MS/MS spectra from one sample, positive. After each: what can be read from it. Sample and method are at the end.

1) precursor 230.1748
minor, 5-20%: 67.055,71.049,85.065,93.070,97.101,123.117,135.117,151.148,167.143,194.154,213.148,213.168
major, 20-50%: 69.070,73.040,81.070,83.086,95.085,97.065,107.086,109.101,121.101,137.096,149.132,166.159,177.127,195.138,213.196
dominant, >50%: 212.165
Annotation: The ion is C12H24NO3+. (p = 1.00). RT = 191 s.
Peaks:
67.055 C5H7+
69.070 C5H9+
71.049 C4H7O+
81.070 C6H9+
83.086 C6H11+
85.065 C5H9O+
93.070 C7H9+
95.085 C7H11+
97.065 C6H9O+
97.101 C7H13+
107.086 C8H11+
109.101 C8H13+
135.117 C10H15+ (C2H9NO3 lost)
137.096 C9H13O+ (C3H11NO2 lost)
149.132 C11H17+ (CH7NO3 lost)
151.148 C11H19+ (CH5NO3 lost)
166.159 C11H20N+ (CH2O2 + H2O lost)
167.143 C11H19O+ (CH5NO2 lost)
177.127 C12H17O+ (2 H2O + NH3 lost)
194.154 C12H20NO+ (2 H2O lost)
195.138 C12H19O2+ (H2O + NH3 lost)
212.165 C12H22NO2+ (H2O lost)
213.148 C12H21O3+ (NH3 lost)

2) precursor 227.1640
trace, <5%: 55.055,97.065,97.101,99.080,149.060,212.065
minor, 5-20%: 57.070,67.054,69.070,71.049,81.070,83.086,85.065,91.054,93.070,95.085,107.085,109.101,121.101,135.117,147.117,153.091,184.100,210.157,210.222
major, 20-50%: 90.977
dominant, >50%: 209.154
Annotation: Ion C13H23O3+, likely [M+H]+ of C13H22O3; structure open. (p = 0.94). RT = 192 s.
Peaks:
55.055 C4H7+
57.070 C4H9+
67.054 C5H7+
69.070 C5H9+
71.049 C4H7O+
81.070 C6H9+
83.086 C6H11+
85.065 C5H9O+
91.054 C7H7+
93.070 C7H9+
95.085 C7H11+
97.065 C6H9O+
97.101 C7H13+
99.080 C6H11O+
107.085 C8H11+
109.101 C8H13+
135.117 C10H15+ (C3H8O3 lost)
147.117 C11H15+ (C2H8O3 lost)
153.091 C9H13O2+ (C4H10O lost)
209.154 C13H21O2+ (H2O lost)

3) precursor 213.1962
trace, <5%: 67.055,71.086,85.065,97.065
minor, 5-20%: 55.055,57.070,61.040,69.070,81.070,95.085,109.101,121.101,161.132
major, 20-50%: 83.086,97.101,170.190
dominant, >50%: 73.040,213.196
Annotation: The ion is C12H25N2O+. (p = 0.98). RT = 195 s.
Peaks:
55.055 C4H7+
57.070 C4H9+
67.055 C5H7+
69.070 C5H9+
71.086 C5H11+
73.040 C2H5N2O+
81.070 C6H9+
83.086 C6H11+
85.065 C5H9O+
95.085 C7H11+
97.065 C6H9O+
97.101 C7H13+
109.101 C8H13+
170.190 C11H24N+ (HNCO lost)
213.196 C12H25N2O+ (precursor)

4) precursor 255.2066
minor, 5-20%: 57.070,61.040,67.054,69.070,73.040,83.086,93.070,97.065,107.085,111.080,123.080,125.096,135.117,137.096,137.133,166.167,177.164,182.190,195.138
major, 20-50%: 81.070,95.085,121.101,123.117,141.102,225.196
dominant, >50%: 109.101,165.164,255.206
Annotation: Best ion formula, uncertain: C14H27N2O2+. (p = 0.81). RT = 197 s.
Peaks:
57.070 C4H9+
67.054 C5H7+
69.070 C5H9+
73.040 C2H5N2O+
81.070 C6H9+
83.086 C6H11+
93.070 C7H9+
95.085 C7H11+
97.065 C6H9O+
107.085 C8H11+
109.101 C8H13+
111.080 C7H11O+
123.080 C8H11O+
125.096 C8H13O+
135.117 C10H15+
137.096 C9H13O+
137.133 C10H17+
141.102 C7H13N2O+
165.164 C12H21+ (C2H6N2O2 lost)
177.164 C13H21+ (CH6N2O2 lost)
182.190 C12H24N+ (C2H3NO2 lost)
195.138 C12H19O2+ (C2H8N2 lost)
225.196 C13H25N2O+ (CH2O lost)
255.206 C14H27N2O2+ (precursor)

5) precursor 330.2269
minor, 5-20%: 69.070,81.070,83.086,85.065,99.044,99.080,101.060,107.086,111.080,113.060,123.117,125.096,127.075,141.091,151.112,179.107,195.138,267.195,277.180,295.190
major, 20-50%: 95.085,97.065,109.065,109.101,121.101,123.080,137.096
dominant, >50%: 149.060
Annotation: The ion is C17H32NO5+. (p = 0.99). RT = 200 s.
Peaks:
69.070 C5H9+
81.070 C6H9+
83.086 C6H11+
85.065 C5H9O+
95.085 C7H11+
97.065 C6H9O+
99.044 C5H7O2+
99.080 C6H11O+
101.060 C5H9O2+
107.086 C8H11+
109.065 C7H9O+
109.101 C8H13+
111.080 C7H11O+
113.060 C6H9O2+
123.080 C8H11O+
125.096 C8H13O+
127.075 C7H11O2+
137.096 C9H13O+
141.091 C8H13O2+
149.060 C9H9O2+
151.112 C10H15O+
179.107 C11H15O2+
195.138 C12H19O2+
267.195 C16H27O3+ (CH5NO2 lost)
277.180 C17H25O3+ (2 H2O + NH3 lost)
295.190 C17H27O4+ (H2O + NH3 lost)

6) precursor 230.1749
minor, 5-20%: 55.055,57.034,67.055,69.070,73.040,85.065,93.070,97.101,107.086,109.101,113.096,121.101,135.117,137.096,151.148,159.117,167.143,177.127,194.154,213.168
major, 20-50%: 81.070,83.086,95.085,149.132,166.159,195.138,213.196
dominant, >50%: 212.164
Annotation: The ion is C12H24NO3+. (p = 0.99). RT = 202 s.
Peaks:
55.055 C4H7+
57.034 C3H5O+
67.055 C5H7+
69.070 C5H9+
81.070 C6H9+
83.086 C6H11+
85.065 C5H9O+
93.070 C7H9+
95.085 C7H11+
97.101 C7H13+
107.086 C8H11+
109.101 C8H13+
113.096 C7H13O+
135.117 C10H15+ (C2H9NO3 lost)
137.096 C9H13O+ (C3H11NO2 lost)
149.132 C11H17+ (CH7NO3 lost)
151.148 C11H19+ (CH5NO3 lost)
159.117 C12H15+ (H9NO3 lost)
166.159 C11H20N+ (CH2O2 + H2O lost)
167.143 C11H19O+ (CH5NO2 lost)
177.127 C12H17O+ (2 H2O + NH3 lost)
194.154 C12H20NO+ (2 H2O lost)
195.138 C12H19O2+ (H2O + NH3 lost)
212.164 C12H22NO2+ (H2O lost)

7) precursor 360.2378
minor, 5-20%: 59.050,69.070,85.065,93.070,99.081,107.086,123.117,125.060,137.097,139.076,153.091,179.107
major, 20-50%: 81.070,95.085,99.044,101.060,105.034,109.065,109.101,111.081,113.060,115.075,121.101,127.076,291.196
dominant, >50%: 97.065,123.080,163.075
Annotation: The ion is C18H34NO6+. (p = 0.97). RT = 204 s.
Peaks:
59.050 C3H7O+
69.070 C5H9+
81.070 C6H9+
85.065 C5H9O+
93.070 C7H9+
95.085 C7H11+
97.065 C6H9O+
99.044 C5H7O2+
99.081 C6H11O+
101.060 C5H9O2+
105.034 C7H5O+
107.086 C8H11+
109.065 C7H9O+
109.101 C8H13+
111.081 C7H11O+
113.060 C6H9O2+
115.075 C6H11O2+
123.080 C8H11O+
125.060 C7H9O2+
127.076 C7H11O2+
137.097 C9H13O+
139.076 C8H11O2+
153.091 C9H13O2+
163.075 C10H11O2+
179.107 C11H15O2+

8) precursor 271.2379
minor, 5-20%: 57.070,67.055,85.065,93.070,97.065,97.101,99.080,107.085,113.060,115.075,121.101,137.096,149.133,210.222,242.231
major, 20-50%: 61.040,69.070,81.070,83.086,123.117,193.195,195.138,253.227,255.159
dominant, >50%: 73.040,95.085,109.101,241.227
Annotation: Formula C15H30N2O2 ([M+H]+), rings plus double bonds: 2. No structure assigned. RT = 205 s.
Peaks:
57.070 C4H9+
67.055 C5H7+
69.070 C5H9+
73.040 C2H5N2O+
81.070 C6H9+
83.086 C6H11+
85.065 C5H9O+
93.070 C7H9+
95.085 C7H11+
97.065 C6H9O+
97.101 C7H13+
99.080 C6H11O+
107.085 C8H11+
109.101 C8H13+
113.060 C6H9O2+
115.075 C6H11O2+
137.096 C9H13O+
149.133 C11H17+
193.195 C14H25+ (CH6N2O2 lost)
210.222 C14H28N+ (CH3NO2 lost)
241.227 C14H29N2O+ (CH2O lost)
253.227 C15H29N2O+ (H2O lost)

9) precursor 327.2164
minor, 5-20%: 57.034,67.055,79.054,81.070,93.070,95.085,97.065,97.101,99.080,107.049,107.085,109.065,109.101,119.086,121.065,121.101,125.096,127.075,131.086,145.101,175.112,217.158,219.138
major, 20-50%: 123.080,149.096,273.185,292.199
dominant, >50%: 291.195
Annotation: Ion C18H31O5+, likely [M+H]+ of C18H30O5; structure open. (p = 0.85). RT = 209 s.
Peaks:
57.034 C3H5O+
67.055 C5H7+
79.054 C6H7+
81.070 C6H9+
93.070 C7H9+
95.085 C7H11+
97.065 C6H9O+
97.101 C7H13+
99.080 C6H11O+
107.049 C7H7O+
107.085 C8H11+
109.065 C7H9O+
109.101 C8H13+
119.086 C9H11+
121.065 C8H9O+
123.080 C8H11O+
125.096 C8H13O+
127.075 C7H11O2+
131.086 C10H11+
145.101 C11H13+
149.096 C10H13O+
175.112 C12H15O+
217.158 C15H21O+
273.185 C18H25O2+ (3 H2O lost)
291.195 C18H27O3+ (2 H2O lost)

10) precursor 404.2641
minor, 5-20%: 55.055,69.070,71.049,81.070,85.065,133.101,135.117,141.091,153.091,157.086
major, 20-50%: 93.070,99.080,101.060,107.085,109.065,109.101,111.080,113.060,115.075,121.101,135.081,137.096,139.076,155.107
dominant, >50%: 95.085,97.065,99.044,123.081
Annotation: Ion C20H38NO7+, likely [M+NH4]+ of C20H34O7; structure open. (p = 0.95). RT = 209 s.
Peaks:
55.055 C4H7+
69.070 C5H9+
71.049 C4H7O+
81.070 C6H9+
85.065 C5H9O+
93.070 C7H9+
95.085 C7H11+
97.065 C6H9O+
99.044 C5H7O2+
99.080 C6H11O+
101.060 C5H9O2+
107.085 C8H11+
109.065 C7H9O+
109.101 C8H13+
111.080 C7H11O+
113.060 C6H9O2+
115.075 C6H11O2+
123.081 C8H11O+
133.101 C10H13+
135.081 C9H11O+
135.117 C10H15+
137.096 C9H13O+
139.076 C8H11O2+
141.091 C8H13O2+
153.091 C9H13O2+
155.107 C9H15O2+
157.086 C8H13O3+

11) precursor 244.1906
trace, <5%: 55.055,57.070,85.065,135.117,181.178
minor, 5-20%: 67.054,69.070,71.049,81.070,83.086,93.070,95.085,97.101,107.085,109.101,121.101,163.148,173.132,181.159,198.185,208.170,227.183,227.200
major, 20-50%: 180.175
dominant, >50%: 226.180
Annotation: Ion C13H26NO3+, likely [M+H]+ of C13H25NO3; structure open. Class: Fatty Acyls. (p = 0.97). RT = 210 s.
Possible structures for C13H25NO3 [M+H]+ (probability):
13-amino-13-oxotridecanoic acid, NC(=O)CCCCCCCCCCCC(=O)O (in silico), p=0.21
something else, p=0.79
Peaks:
55.055 C4H7+
57.070 C4H9+
67.054 C5H7+
69.070 C5H9+
71.049 C4H7O+
81.070 C6H9+
83.086 C6H11+
85.065 C5H9O+
93.070 C7H9+
95.085 C7H11+
97.101 C7H13+
107.085 C8H11+
109.101 C8H13+
135.117 C10H15+
163.148 C12H19+ (CH7NO3 lost)
173.132 C13H17+ (H9NO3 lost)
180.175 C12H22N+ (CH2O2 + H2O lost)
181.159 C12H21O+ (CH5NO2 lost)
198.185 C12H24NO+ (CH2O2 lost)
208.170 C13H22NO+ (2 H2O lost)
226.180 C13H24NO2+ (H2O lost)

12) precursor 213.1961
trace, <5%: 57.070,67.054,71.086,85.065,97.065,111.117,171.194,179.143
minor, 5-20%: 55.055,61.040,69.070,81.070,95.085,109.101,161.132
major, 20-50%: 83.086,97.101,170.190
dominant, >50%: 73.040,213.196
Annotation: Best ion formula, uncertain: C12H25N2O+. (p = 0.78). RT = 217 s.
Peaks:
55.055 C4H7+
57.070 C4H9+
67.054 C5H7+
69.070 C5H9+
71.086 C5H11+
73.040 C2H5N2O+
81.070 C6H9+
83.086 C6H11+
85.065 C5H9O+
95.085 C7H11+
97.065 C6H9O+
97.101 C7H13+
109.101 C8H13+
111.117 C8H15+
170.190 C11H24N+ (HNCO lost)
213.196 C12H25N2O+ (precursor)

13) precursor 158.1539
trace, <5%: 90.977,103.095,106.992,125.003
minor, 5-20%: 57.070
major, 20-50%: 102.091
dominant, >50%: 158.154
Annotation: Ion C9H20NO+, likely [M+H]+ of C9H19NO; structure open. (p = 0.97). RT = 217 s.
Peaks:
57.070 C4H9+
102.091 C5H12NO+ (C4H8 lost)
158.154 C9H20NO+ (precursor)

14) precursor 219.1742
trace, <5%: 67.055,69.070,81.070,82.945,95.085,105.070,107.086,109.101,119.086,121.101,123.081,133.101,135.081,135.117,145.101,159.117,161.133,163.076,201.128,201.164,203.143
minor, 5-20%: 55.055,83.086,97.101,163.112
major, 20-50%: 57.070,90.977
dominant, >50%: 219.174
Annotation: The ion is C15H23O+. (p = 1.00). RT = 218 s.
Peaks:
55.055 C4H7+
57.070 C4H9+
67.055 C5H7+
69.070 C5H9+
81.070 C6H9+
83.086 C6H11+
95.085 C7H11+
97.101 C7H13+
105.070 C8H9+
107.086 C8H11+
109.101 C8H13+
119.086 C9H11+
123.081 C8H11O+ (C7H12 lost)
133.101 C10H13+ (C5H10O lost)
135.081 C9H11O+ (C6H12 lost)
135.117 C10H15+ (C5H8O lost)
145.101 C11H13+ (C4H10O lost)
159.117 C12H15+ (C3H8O lost)
161.133 C12H17+ (C3H6O lost)
163.112 C11H15O+ (C4H8 lost)
201.164 C15H21+ (H2O lost)
203.143 C14H19O+ (CH4 lost)
219.174 C15H23O+ (precursor)

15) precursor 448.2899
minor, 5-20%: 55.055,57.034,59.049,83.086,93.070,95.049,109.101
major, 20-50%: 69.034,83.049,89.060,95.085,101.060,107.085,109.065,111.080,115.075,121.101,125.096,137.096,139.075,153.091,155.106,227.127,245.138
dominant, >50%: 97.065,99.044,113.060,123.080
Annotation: Ion C22H42NO8+, likely [M+NH4]+ of C22H38O8; structure open. (p = 0.92). RT = 219 s.
Peaks:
55.055 C4H7+
57.034 C3H5O+
59.049 C3H7O+
69.034 C4H5O+
83.049 C5H7O+
83.086 C6H11+
89.060 C4H9O2+
93.070 C7H9+
95.049 C6H7O+
95.085 C7H11+
97.065 C6H9O+
99.044 C5H7O2+
101.060 C5H9O2+
107.085 C8H11+
109.065 C7H9O+
109.101 C8H13+
111.080 C7H11O+
113.060 C6H9O2+
115.075 C6H11O2+
123.080 C8H11O+
125.096 C8H13O+
137.096 C9H13O+
139.075 C8H11O2+
153.091 C9H13O2+
155.106 C9H15O2+
227.127 C12H19O4+
245.138 C12H21O5+

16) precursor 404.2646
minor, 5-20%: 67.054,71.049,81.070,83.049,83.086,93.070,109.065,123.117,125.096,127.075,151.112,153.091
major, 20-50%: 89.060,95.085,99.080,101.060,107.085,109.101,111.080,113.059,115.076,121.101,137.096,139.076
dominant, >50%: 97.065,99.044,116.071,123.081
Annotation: The ion is C20H38NO7+. (p = 0.97). RT = 220 s.
Peaks:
67.054 C5H7+
71.049 C4H7O+
81.070 C6H9+
83.049 C5H7O+
83.086 C6H11+
89.060 C4H9O2+
93.070 C7H9+
95.085 C7H11+
97.065 C6H9O+
99.044 C5H7O2+
99.080 C6H11O+
101.060 C5H9O2+
107.085 C8H11+
109.065 C7H9O+
109.101 C8H13+
111.080 C7H11O+
113.059 C6H9O2+
115.076 C6H11O2+
123.081 C8H11O+
125.096 C8H13O+
127.075 C7H11O2+
137.096 C9H13O+
139.076 C8H11O2+
151.112 C10H15O+
153.091 C9H13O2+

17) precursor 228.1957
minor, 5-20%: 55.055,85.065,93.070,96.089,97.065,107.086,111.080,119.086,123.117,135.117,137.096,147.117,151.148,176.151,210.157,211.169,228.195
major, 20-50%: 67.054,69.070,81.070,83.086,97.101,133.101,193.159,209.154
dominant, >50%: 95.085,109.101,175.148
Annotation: The ion is C13H26NO2+. (p = 1.00). RT = 221 s.
Peaks:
55.055 C4H7+
67.054 C5H7+
69.070 C5H9+
81.070 C6H9+
83.086 C6H11+
85.065 C5H9O+
93.070 C7H9+
95.085 C7H11+
97.065 C6H9O+
97.101 C7H13+
107.086 C8H11+
109.101 C8H13+
111.080 C7H11O+
119.086 C9H11+
133.101 C10H13+ (C3H13NO2 lost)
135.117 C10H15+ (C3H11NO2 lost)
147.117 C11H15+ (C2H11NO2 lost)
151.148 C11H19+ (C2H7NO2 lost)
175.148 C13H19+ (2 H2O + NH3 lost)
193.159 C13H21O+ (H2O + NH3 lost)
211.169 C13H23O2+ (NH3 lost)
228.195 C13H26NO2+ (precursor)

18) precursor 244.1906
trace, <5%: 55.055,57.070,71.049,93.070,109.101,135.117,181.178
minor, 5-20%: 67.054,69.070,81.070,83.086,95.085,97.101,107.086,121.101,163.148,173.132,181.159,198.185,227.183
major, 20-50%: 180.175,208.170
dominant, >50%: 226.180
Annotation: Ion C13H26NO3+, likely [M+H]+ of C13H25NO3; structure open. (p = 0.98). RT = 221 s.
Possible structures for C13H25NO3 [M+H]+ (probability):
13-amino-13-oxotridecanoic acid, NC(=O)CCCCCCCCCCCC(=O)O (in silico), p=0.21
something else, p=0.79
Peaks:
55.055 C4H7+
57.070 C4H9+
67.054 C5H7+
69.070 C5H9+
71.049 C4H7O+
81.070 C6H9+
83.086 C6H11+
93.070 C7H9+
95.085 C7H11+
97.101 C7H13+
107.086 C8H11+
109.101 C8H13+
135.117 C10H15+
163.148 C12H19+ (CH7NO3 lost)
173.132 C13H17+ (H9NO3 lost)
180.175 C12H22N+ (CH2O2 + H2O lost)
181.159 C12H21O+ (CH5NO2 lost)
198.185 C12H24NO+ (CH2O2 lost)
208.170 C13H22NO+ (2 H2O lost)
226.180 C13H24NO2+ (H2O lost)

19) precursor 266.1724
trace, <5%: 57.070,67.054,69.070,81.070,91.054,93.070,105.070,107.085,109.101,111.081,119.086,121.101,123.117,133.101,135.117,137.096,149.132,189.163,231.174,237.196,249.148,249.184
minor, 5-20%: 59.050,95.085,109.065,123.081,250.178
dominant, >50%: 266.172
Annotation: Ion C13H25NNaO3+, likely [M+Na]+ of C13H25NO3; structure open. Another ion of the same compound would help confirm this. (p = 0.92). RT = 222 s.
Peaks:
57.070 C4H9+
59.050 C3H7O+
67.054 C5H7+
69.070 C5H9+
81.070 C6H9+
91.054 C7H7+
93.070 C7H9+
95.085 C7H11+
105.070 C8H9+
107.085 C8H11+
109.065 C7H9O+
109.101 C8H13+
111.081 C7H11O+
119.086 C9H11+
123.081 C8H11O+
133.101 C10H13+
135.117 C10H15+
137.096 C9H13O+
149.132 C11H17+
266.172 C13H25NNaO3+ (precursor)

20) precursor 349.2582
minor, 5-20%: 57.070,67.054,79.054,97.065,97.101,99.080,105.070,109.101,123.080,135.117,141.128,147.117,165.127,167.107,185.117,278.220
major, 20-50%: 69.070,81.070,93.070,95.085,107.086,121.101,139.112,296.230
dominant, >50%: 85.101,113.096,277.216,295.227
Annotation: Ion C18H37O6+, likely [M+H]+ of C18H36O6; structure open. (p = 0.98). RT = 222 s.
Possible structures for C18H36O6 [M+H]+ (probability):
9,10,12,13-Tetrahydroxyoctadecanoic acid, CCCCCC(O)C(O)CC(O)C(O)CCCCCCCC(=O)O, p=0.34
Tetrasclerol E, CCCC(O)C(O)CCC(O)C(O)CCCCCCCCC(=O)O, p=0.06
something else, p=0.60
Peaks:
57.070 C4H9+
67.054 C5H7+
69.070 C5H9+
79.054 C6H7+
81.070 C6H9+
85.101 C6H13+
93.070 C7H9+
95.085 C7H11+
97.065 C6H9O+
97.101 C7H13+
99.080 C6H11O+
105.070 C8H9+
107.086 C8H11+
109.101 C8H13+
113.096 C7H13O+
123.080 C8H11O+
135.117 C10H15+
139.112 C9H15O+
141.128 C9H17O+
147.117 C11H15+
165.127 C11H17O+
167.107 C10H15O2+
185.117 C10H17O3+
277.216 C18H29O2+ (H8O4 lost)
295.227 C18H31O3+ (3 H2O lost)

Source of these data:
Mass spectrometer: Q Exactive
Run type: blank
Study: Mice GI lumen contents
Repository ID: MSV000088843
